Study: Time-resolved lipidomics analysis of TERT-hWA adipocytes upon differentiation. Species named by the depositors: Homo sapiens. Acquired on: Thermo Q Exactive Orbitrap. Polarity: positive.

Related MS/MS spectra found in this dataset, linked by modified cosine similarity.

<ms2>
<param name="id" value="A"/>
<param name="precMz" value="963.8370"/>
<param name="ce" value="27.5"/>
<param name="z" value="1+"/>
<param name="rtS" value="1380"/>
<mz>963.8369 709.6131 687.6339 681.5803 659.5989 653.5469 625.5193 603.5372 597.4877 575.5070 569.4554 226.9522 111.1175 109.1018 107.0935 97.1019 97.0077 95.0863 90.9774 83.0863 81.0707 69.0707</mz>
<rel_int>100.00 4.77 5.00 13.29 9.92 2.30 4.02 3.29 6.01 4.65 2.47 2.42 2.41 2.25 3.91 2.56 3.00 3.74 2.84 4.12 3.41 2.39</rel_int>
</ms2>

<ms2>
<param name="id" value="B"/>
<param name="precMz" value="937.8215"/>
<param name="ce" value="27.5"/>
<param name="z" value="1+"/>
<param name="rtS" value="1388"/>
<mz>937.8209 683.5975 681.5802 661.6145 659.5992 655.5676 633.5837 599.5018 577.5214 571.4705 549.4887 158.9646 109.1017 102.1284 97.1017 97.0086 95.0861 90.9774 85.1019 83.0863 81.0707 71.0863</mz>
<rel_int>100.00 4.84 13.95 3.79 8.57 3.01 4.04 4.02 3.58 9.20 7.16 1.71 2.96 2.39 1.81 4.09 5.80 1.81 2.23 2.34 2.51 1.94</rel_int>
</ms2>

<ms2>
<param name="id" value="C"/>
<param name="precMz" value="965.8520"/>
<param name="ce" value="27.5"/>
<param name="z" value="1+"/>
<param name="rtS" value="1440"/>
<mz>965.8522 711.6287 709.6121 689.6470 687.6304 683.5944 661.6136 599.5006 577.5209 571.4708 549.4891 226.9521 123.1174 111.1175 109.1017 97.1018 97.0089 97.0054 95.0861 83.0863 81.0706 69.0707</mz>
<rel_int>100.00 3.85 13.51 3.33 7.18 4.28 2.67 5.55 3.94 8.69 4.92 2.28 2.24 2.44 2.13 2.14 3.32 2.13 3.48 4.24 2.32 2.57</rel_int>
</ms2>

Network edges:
B to C: +28.0305, +C2H4
B to A: +26.0155, +C2H2

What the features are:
B: Peaks explained: 681.5802 C43H78NaO4+, 571.4705 C35H64NaO4+, 95.0861 C7H11+. C59H110NaO6+; most likely C59H110O6 as [M+Na]+. No structure assigned. Estimated probability 0.94.
C: Peaks explained: 711.6287 C45H84NaO4+, 709.6121 C45H82NaO4+, 571.4708 C35H64NaO4+, 83.0863 C6H11+. C61H114NaO6+; most likely C61H114O6 as [M+Na]+. No structure assigned. Estimated probability 0.95.
A: Ion formula probably C61H112NaO6+.
